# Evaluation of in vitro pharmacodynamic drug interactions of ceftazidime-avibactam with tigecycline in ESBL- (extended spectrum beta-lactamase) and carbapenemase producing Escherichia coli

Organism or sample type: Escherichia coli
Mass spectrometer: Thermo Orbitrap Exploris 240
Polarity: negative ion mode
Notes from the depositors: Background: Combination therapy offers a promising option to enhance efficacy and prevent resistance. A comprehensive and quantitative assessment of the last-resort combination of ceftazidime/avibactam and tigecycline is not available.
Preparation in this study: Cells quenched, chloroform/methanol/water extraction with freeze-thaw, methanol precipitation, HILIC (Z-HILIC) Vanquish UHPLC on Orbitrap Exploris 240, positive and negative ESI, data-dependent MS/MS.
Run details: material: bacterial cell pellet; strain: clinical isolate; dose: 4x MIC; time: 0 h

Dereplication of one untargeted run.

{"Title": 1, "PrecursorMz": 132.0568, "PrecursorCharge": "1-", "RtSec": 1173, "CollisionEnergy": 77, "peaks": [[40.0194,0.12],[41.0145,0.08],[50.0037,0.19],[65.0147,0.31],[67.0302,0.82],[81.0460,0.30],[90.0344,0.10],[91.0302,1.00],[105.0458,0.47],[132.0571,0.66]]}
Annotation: Composition C7H6N3-; not identified further.
Peaks: m/z 132.0571 precursor; m/z 105.0458 C6H5N2- loss of HCN; m/z 91.0302 C5H3N2- loss of C2H3N; m/z 90.0344 C6H4N- loss of CH2N2; m/z 67.0302 C3H3N2- loss of C4H3N; m/z 65.0147 C3HN2- loss of C4H5N; m/z 50.0037 C3N- loss of C4H6N2; m/z 40.0194 C2H2N- loss of C5H4N2

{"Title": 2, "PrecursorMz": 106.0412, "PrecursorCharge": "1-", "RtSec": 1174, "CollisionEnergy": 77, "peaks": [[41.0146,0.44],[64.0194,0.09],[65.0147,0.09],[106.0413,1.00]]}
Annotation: Composition C5H4N3-; not identified further.
Peaks: m/z 106.0413 precursor; m/z 65.0147 C3HN2- loss of C2H3N; m/z 64.0194 C4H2N- loss of CH2N2

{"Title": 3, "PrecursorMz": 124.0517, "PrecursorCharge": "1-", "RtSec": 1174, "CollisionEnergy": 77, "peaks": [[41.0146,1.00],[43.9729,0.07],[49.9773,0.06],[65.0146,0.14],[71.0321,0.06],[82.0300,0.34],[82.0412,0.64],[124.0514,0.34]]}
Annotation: Composition C5H6N3O-; not identified further.
Peaks: m/z 124.0514 precursor; m/z 82.0412 C3H4N3- loss of C2H2O; m/z 82.0300 C4H4NO- loss of CH2N2; m/z 65.0146 C3HN2- loss of C2H5NO

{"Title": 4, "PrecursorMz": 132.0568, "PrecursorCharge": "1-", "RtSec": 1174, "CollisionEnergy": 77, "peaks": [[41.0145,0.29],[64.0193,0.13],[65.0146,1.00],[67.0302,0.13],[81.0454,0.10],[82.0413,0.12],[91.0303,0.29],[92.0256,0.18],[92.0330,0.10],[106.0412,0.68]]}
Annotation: Composition C7H6N3-; not identified further.
Peaks: m/z 106.0412 C5H4N3- loss of C2H2; m/z 92.0256 C4H2N3- loss of C3H4; m/z 91.0303 C5H3N2- loss of C2H3N; m/z 82.0413 C3H4N3- loss of C4H2; m/z 67.0302 C3H3N2- loss of C4H3N; m/z 65.0146 C3HN2- loss of C4H5N; m/z 64.0193 C4H2N- loss of C3H4N2

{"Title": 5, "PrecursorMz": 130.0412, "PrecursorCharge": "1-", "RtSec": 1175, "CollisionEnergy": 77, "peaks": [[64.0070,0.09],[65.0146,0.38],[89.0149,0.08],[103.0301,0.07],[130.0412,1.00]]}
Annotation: C7H4N3-; most likely C7H5N3 as [M-H]-. No structure assigned.
Structure candidates for C7H5N3 [M-H]-, most likely first: (4-iminocyclohexa-2,5-dien-1-ylidene)cyanamide, N#CN=C1C=CC(=N)C=C1 0.05; 2-methylprop-1-ene-1,1,3-tricarbonitrile, CC(CC#N)=C(C#N)C#N 0.05; Cc1[nH]c(C#N)cc1C#N (in silico) 0.04; none of these 0.86
Peaks: m/z 130.0412 precursor; m/z 65.0146 C3HN2- loss of C4H3N; m/z 64.0070 C3N2-•

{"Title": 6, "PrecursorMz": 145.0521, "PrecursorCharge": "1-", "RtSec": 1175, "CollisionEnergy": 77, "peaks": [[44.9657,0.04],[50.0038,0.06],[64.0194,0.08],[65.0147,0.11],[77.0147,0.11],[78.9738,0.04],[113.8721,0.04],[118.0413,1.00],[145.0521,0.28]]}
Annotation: C7H5N4-; most likely C7H6N4 as [M-H]-. No structure assigned.
Peaks: m/z 145.0521 precursor; m/z 118.0413 C6H4N3- loss of HCN; m/z 77.0147 C4HN2- loss of C3H4N2; m/z 65.0147 C3HN2- loss of C4H4N2; m/z 64.0194 C4H2N- loss of C3H3N3; m/z 50.0038 C3N- loss of C4H5N3

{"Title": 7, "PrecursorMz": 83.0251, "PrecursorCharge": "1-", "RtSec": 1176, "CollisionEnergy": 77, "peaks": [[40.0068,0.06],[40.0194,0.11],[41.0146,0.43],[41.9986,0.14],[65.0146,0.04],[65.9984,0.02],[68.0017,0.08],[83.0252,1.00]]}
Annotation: Composition C3H3N2O-; not identified further.
Peaks: m/z 83.0252 precursor; m/z 68.0017 C2N2O-•; m/z 65.9984 C3NO- loss of NH3; m/z 65.0146 C3HN2- loss of H2O; m/z 41.9986 CNO- loss of C2H3N; m/z 40.0194 C2H2N- loss of HNCO

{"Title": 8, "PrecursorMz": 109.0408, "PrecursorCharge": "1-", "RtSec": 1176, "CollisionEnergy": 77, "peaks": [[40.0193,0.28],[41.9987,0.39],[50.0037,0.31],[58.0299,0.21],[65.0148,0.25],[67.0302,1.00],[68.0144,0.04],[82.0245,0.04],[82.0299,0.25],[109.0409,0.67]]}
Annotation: C5H5N2O-; most likely C5H6N2O as [M-H]-. No structure assigned.
Structure candidates for C5H6N2O [M-H]-, most likely first: N-[(Z)-2-cyanoethenyl]acetamide, CC(=O)NC=CC#N 0.30; N-(1-cyanoethenyl)acetamide, C=C(C#N)NC(C)=O 0.08; none of these 0.62
Peaks: m/z 109.0409 precursor; m/z 82.0299 C4H4NO- loss of HCN; m/z 68.0144 C3H2NO- loss of C2H3N; m/z 67.0302 C3H3N2- loss of C2H2O; m/z 65.0148 C3HN2- loss of C2H4O; m/z 50.0037 C3N- loss of C2H5NO; m/z 41.9987 CNO- loss of C4H5N; m/z 40.0193 C2H2N- loss of C3H3NO

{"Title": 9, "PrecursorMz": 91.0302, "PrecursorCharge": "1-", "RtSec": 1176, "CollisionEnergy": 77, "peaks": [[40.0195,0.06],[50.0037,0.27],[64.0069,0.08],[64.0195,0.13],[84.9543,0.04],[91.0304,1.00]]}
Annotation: Composition C5H3N2-; not identified further.
Peaks: m/z 91.0304 precursor; m/z 64.0195 C4H2N- loss of HCN; m/z 64.0069 C3N2-•; m/z 50.0037 C3N- loss of C2H3N

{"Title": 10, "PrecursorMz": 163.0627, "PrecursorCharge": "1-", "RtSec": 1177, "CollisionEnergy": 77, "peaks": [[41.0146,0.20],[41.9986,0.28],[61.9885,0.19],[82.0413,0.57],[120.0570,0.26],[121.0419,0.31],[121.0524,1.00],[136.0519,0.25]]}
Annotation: Composition C7H7N4O-; not identified further.
Peaks: m/z 136.0519 C6H6N3O- loss of HCN; m/z 121.0524 C5H5N4- loss of C2H2O; m/z 120.0570 C6H6N3- loss of HNCO; m/z 82.0413 C3H4N3- loss of C4H3NO; m/z 41.9986 CNO- loss of C6H7N3

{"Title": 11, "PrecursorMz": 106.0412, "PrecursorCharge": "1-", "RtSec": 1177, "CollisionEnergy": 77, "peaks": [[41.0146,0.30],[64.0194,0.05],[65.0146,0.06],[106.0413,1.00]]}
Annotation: C5H4N3-; most likely C5H5N3 as [M-H]-. No structure assigned.
Peaks: m/z 106.0413 precursor; m/z 65.0146 C3HN2- loss of C2H3N; m/z 64.0194 C4H2N- loss of CH2N2

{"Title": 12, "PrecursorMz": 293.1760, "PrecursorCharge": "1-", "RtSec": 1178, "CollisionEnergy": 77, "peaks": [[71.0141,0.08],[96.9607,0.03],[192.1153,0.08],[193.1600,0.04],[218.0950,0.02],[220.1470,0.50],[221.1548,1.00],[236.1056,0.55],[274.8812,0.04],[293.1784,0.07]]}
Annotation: No annotation.

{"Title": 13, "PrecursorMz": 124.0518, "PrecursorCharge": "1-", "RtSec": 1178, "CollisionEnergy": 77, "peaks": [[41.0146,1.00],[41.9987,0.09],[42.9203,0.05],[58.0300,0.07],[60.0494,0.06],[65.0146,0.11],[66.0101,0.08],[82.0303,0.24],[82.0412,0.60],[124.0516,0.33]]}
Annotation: Composition C5H6N3O-; not identified further.
Peaks: m/z 124.0516 precursor; m/z 82.0412 C3H4N3- loss of C2H2O; m/z 82.0303 C4H4NO- loss of CH2N2; m/z 65.0146 C3HN2- loss of C2H5NO; m/z 58.0300 C2H4NO- loss of C3H2N2; m/z 41.9987 CNO- loss of C4H6N2

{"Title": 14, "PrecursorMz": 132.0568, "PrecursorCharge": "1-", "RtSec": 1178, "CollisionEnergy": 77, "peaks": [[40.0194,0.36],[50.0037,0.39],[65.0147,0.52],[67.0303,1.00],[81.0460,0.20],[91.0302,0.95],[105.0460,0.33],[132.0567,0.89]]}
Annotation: Composition C7H6N3-; not identified further.
Peaks: m/z 132.0567 precursor; m/z 105.0460 C6H5N2- loss of HCN; m/z 91.0302 C5H3N2- loss of C2H3N; m/z 67.0303 C3H3N2- loss of C4H3N; m/z 65.0147 C3HN2- loss of C4H5N; m/z 50.0037 C3N- loss of C4H6N2; m/z 40.0194 C2H2N- loss of C5H4N2

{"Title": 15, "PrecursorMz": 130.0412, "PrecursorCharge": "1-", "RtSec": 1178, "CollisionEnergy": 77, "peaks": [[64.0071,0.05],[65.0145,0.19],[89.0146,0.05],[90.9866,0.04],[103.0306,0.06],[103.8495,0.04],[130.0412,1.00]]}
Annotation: Composition C7H4N3-; not identified further.
Peaks: m/z 130.0412 precursor; m/z 65.0145 C3HN2- loss of C4H3N; m/z 64.0071 C3N2-•

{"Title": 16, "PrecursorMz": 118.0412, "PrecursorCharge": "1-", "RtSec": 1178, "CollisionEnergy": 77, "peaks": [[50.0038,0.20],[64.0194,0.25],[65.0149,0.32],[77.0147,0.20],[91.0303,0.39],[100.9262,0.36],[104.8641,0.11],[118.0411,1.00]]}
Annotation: C6H4N3-; most likely C6H5N3 as [M-H]-. No structure assigned.
Structure candidates for C6H5N3 [M-H]-, most likely first: 5H-pyrrolo[2,3-b]pyrazine, c1cnc2[nH]ccc2n1 0.07; propane-1,1,3-tricarbonitrile, N#CCCC(C#N)C#N 0.05; Pyrazolopyrimidine, c1cnc2ccnn2c1 0.03; none of these 0.85
Peaks: m/z 118.0411 precursor; m/z 91.0303 C5H3N2- loss of HCN; m/z 77.0147 C4HN2- loss of C2H3N; m/z 65.0149 C3HN2- loss of C3H3N; m/z 64.0194 C4H2N- loss of C2H2N2; m/z 50.0038 C3N- loss of C3H4N2

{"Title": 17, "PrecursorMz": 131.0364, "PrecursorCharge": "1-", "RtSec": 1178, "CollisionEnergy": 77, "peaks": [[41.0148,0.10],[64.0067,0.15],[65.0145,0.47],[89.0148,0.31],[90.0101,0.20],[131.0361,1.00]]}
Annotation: Composition C6H3N4-; not identified further. Class: Organonitrogen compounds.
Peaks: m/z 131.0361 precursor; m/z 90.0101 C4N3- loss of C2H3N; m/z 65.0145 C3HN2- loss of C3H2N2; m/z 64.0067 C3N2-•

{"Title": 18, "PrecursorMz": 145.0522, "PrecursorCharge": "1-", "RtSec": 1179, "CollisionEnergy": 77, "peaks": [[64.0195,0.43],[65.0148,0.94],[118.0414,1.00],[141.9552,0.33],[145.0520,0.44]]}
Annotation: C7H5N4-; most likely C7H6N4 as [M-H]-. No structure assigned.
Peaks: m/z 145.0520 precursor; m/z 118.0414 C6H4N3- loss of HCN; m/z 65.0148 C3HN2- loss of C4H4N2; m/z 64.0195 C4H2N- loss of C3H3N3

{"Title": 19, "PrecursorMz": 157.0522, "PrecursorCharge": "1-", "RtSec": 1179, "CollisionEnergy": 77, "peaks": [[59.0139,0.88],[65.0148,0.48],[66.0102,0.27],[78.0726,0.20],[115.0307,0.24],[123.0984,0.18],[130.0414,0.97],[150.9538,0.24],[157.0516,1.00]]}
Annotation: C8H5N4-; most likely C8H6N4 as [M-H]-. No structure assigned.
Structure candidates for C8H6N4 [M-H]-, most likely first: [3-(cyanoamino)phenyl]cyanamide, N#CNc1cccc(NC#N)c1 0.03; [2-(cyanoamino)phenyl]cyanamide, N#CNc1ccccc1NC#N 0.03; quinoxaline-2,3-diimine, N=C1N=c2ccccc2=NC1=N 0.03; [4-(cyanoamino)phenyl]cyanamide, N#CNc1ccc(NC#N)cc1 0.03; none of these 0.88
Peaks: m/z 157.0516 precursor; m/z 130.0414 C7H4N3- loss of HCN; m/z 65.0148 C3HN2- loss of C5H4N2

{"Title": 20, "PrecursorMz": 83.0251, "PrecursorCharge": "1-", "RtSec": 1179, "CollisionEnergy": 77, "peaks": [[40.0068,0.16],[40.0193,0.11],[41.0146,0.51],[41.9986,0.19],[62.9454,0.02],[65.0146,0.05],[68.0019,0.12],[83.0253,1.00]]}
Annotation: Composition C3H3N2O-; not identified further.
Peaks: m/z 83.0253 precursor; m/z 68.0019 C2N2O-•; m/z 65.0146 C3HN2- loss of H2O; m/z 41.9986 CNO- loss of C2H3N; m/z 40.0193 C2H2N- loss of HNCO

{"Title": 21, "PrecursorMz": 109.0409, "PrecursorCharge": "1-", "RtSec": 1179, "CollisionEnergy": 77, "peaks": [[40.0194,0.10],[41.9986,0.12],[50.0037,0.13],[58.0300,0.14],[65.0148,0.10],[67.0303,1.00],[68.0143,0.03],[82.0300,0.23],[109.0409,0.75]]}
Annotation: C5H5N2O-; most likely C5H6N2O as [M-H]-. No structure assigned.
Structure candidates for C5H6N2O [M-H]-, most likely first: N-[(Z)-2-cyanoethenyl]acetamide, CC(=O)NC=CC#N 0.30; N-(1-cyanoethenyl)acetamide, C=C(C#N)NC(C)=O 0.08; none of these 0.62
Peaks: m/z 109.0409 precursor; m/z 82.0300 C4H4NO- loss of HCN; m/z 67.0303 C3H3N2- loss of C2H2O; m/z 65.0148 C3HN2- loss of C2H4O; m/z 50.0037 C3N- loss of C2H5NO; m/z 41.9986 CNO- loss of C4H5N; m/z 40.0194 C2H2N- loss of C3H3NO

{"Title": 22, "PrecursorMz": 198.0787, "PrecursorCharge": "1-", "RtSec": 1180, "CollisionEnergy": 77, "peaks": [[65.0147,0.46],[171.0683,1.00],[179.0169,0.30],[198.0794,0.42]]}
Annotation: C10H8N5-; most likely C10H9N5 as [M-H]-. No structure assigned.
Peaks: m/z 198.0794 precursor; m/z 171.0683 C9H7N4- loss of HCN; m/z 65.0147 C3HN2- loss of C7H7N3

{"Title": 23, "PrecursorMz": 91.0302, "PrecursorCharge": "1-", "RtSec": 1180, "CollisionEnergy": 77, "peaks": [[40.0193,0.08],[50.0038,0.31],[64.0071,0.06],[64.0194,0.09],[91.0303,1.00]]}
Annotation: Composition C5H3N2-; not identified further.
Peaks: m/z 91.0303 precursor; m/z 64.0194 C4H2N- loss of HCN; m/z 64.0071 C3N2-•; m/z 50.0038 C3N- loss of C2H3N

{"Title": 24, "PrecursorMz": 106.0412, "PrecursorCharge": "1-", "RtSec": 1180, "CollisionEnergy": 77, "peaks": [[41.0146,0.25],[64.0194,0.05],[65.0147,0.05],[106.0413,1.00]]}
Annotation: C5H4N3-; most likely C5H5N3 as [M-H]-. No structure assigned.
Peaks: m/z 106.0413 precursor; m/z 65.0147 C3HN2- loss of C2H3N; m/z 64.0194 C4H2N- loss of CH2N2

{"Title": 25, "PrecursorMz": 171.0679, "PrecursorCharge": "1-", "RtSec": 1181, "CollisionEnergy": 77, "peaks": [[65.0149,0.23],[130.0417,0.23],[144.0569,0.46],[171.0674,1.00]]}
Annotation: C9H7N4-; most likely C9H8N4 as [M-H]-. No structure assigned.
Structure candidates for C9H8N4 [M-H]-, most likely first: 2,2-dimethylpropane-1,1,3,3-tetracarbonitrile, CC(C)(C(C#N)C#N)C(C#N)C#N 0.08; 2-ethylpropane-1,1,3,3-tetracarbonitrile, CCC(C(C#N)C#N)C(C#N)C#N 0.08; none of these 0.84
Peaks: m/z 171.0674 precursor; m/z 144.0569 C8H6N3- loss of HCN; m/z 130.0417 C7H4N3- loss of C2H3N; m/z 65.0149 C3HN2- loss of C6H6N2

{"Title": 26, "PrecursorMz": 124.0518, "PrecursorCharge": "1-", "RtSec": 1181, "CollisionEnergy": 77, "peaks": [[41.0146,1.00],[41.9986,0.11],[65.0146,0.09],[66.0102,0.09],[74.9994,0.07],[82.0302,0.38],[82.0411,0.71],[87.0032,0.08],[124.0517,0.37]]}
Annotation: Composition C5H6N3O-; not identified further.
Peaks: m/z 124.0517 precursor; m/z 82.0411 C3H4N3- loss of C2H2O; m/z 82.0302 C4H4NO- loss of CH2N2; m/z 65.0146 C3HN2- loss of C2H5NO; m/z 41.9986 CNO- loss of C4H6N2

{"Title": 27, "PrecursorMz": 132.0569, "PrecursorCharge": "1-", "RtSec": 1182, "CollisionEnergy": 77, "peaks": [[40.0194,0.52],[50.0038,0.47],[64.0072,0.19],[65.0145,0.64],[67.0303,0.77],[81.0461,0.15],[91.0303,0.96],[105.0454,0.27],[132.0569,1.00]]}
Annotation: Composition C7H6N3-; not identified further.
Peaks: m/z 132.0569 precursor; m/z 105.0454 C6H5N2- loss of HCN; m/z 91.0303 C5H3N2- loss of C2H3N; m/z 67.0303 C3H3N2- loss of C4H3N; m/z 65.0145 C3HN2- loss of C4H5N; m/z 64.0072 C3N2-•; m/z 50.0038 C3N- loss of C4H6N2; m/z 40.0194 C2H2N- loss of C5H4N2

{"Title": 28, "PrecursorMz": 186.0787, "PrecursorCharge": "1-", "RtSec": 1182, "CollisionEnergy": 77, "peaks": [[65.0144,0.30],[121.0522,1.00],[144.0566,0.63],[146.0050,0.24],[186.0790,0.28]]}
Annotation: C9H8N5-; most likely C9H9N5 as [M-H]-. No structure assigned.
Peaks: m/z 186.0790 precursor; m/z 144.0566 C8H6N3- loss of CH2N2; m/z 121.0522 C5H5N4- loss of C4H3N; m/z 65.0144 C3HN2- loss of C6H7N3

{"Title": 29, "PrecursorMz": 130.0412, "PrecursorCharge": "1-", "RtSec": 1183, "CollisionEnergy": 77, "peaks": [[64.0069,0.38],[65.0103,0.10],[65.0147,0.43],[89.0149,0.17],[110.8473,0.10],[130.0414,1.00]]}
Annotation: Composition C7H4N3-; not identified further.
Peaks: m/z 130.0414 precursor; m/z 65.0147 C3HN2- loss of C4H3N; m/z 64.0069 C3N2-•

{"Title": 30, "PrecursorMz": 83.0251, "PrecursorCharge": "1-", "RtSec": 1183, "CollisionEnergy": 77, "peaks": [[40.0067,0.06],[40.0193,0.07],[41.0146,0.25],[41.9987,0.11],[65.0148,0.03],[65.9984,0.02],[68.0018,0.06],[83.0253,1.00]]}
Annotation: Composition C3H3N2O-; not identified further.
Peaks: m/z 83.0253 precursor; m/z 68.0018 C2N2O-•; m/z 65.9984 C3NO- loss of NH3; m/z 65.0148 C3HN2- loss of H2O; m/z 41.9987 CNO- loss of C2H3N; m/z 40.0193 C2H2N- loss of HNCO

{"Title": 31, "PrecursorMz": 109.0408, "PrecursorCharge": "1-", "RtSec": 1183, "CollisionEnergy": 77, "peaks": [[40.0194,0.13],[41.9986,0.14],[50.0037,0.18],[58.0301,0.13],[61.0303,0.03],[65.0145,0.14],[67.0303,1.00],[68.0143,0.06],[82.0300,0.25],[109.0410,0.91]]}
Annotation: C5H5N2O-; most likely C5H6N2O as [M-H]-. No structure assigned.
Structure candidates for C5H6N2O [M-H]-, most likely first: N-[(Z)-2-cyanoethenyl]acetamide, CC(=O)NC=CC#N 0.30; N-(1-cyanoethenyl)acetamide, C=C(C#N)NC(C)=O 0.08; none of these 0.62
Peaks: m/z 109.0410 precursor; m/z 82.0300 C4H4NO- loss of HCN; m/z 68.0143 C3H2NO- loss of C2H3N; m/z 67.0303 C3H3N2- loss of C2H2O; m/z 65.0145 C3HN2- loss of C2H4O; m/z 50.0037 C3N- loss of C2H5NO; m/z 41.9986 CNO- loss of C4H5N; m/z 40.0194 C2H2N- loss of C3H3NO

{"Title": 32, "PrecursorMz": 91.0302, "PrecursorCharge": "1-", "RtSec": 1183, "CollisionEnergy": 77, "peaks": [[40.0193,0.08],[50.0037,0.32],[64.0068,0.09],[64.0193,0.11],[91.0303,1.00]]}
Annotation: Composition C5H3N2-; not identified further.
Peaks: m/z 91.0303 precursor; m/z 64.0193 C4H2N- loss of HCN; m/z 64.0068 C3N2-•; m/z 50.0037 C3N- loss of C2H3N

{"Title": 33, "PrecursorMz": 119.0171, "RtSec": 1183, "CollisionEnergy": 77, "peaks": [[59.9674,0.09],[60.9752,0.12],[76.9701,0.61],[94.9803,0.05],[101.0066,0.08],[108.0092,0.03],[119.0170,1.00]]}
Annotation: Not annotated.

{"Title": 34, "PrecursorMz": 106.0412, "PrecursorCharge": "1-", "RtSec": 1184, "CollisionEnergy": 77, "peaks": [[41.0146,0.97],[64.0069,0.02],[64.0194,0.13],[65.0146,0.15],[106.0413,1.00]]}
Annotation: C5H4N3-; most likely C5H5N3 as [M-H]-. No structure assigned.
Peaks: m/z 106.0413 precursor; m/z 65.0146 C3HN2- loss of C2H3N; m/z 64.0194 C4H2N- loss of CH2N2

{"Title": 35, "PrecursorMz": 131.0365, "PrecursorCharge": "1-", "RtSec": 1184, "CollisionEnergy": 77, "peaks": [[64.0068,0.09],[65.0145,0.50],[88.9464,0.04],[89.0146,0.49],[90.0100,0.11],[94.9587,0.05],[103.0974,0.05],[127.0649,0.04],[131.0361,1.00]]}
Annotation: Composition C6H3N4-; not identified further. Class: Organonitrogen compounds.
Peaks: m/z 131.0361 precursor; m/z 90.0100 C4N3- loss of C2H3N; m/z 65.0145 C3HN2- loss of C3H2N2; m/z 64.0068 C3N2-•

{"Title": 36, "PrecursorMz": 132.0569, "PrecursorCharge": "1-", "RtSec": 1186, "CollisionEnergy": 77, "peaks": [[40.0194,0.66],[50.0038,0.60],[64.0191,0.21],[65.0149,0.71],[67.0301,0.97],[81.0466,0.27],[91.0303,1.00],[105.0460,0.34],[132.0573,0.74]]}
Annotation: Composition C7H6N3-; not identified further.
Peaks: m/z 132.0573 precursor; m/z 105.0460 C6H5N2- loss of HCN; m/z 91.0303 C5H3N2- loss of C2H3N; m/z 67.0301 C3H3N2- loss of C4H3N; m/z 65.0149 C3HN2- loss of C4H5N; m/z 64.0191 C4H2N- loss of C3H4N2; m/z 50.0038 C3N- loss of C4H6N2; m/z 40.0194 C2H2N- loss of C5H4N2

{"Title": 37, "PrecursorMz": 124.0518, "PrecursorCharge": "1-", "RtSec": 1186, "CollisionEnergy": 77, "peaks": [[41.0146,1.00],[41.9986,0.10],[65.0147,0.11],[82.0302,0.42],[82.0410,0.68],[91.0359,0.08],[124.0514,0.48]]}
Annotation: Composition C5H6N3O-; not identified further.
Peaks: m/z 124.0514 precursor; m/z 82.0410 C3H4N3- loss of C2H2O; m/z 82.0302 C4H4NO- loss of CH2N2; m/z 65.0147 C3HN2- loss of C2H5NO; m/z 41.9986 CNO- loss of C4H6N2

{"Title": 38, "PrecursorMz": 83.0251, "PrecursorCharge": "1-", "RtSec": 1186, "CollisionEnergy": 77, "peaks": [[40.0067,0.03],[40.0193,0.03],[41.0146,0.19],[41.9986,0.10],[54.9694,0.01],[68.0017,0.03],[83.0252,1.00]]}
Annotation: C3H3N2O-; most likely C3H4N2O as [M-H]-. No structure assigned.
Structure candidates for C3H4N2O [M-H]-, most likely first: N-cyanoacetamide, CC(=O)NC#N 0.31; none of these 0.69
Peaks: m/z 83.0252 precursor; m/z 68.0017 C2N2O-•; m/z 41.9986 CNO- loss of C2H3N; m/z 40.0193 C2H2N- loss of HNCO
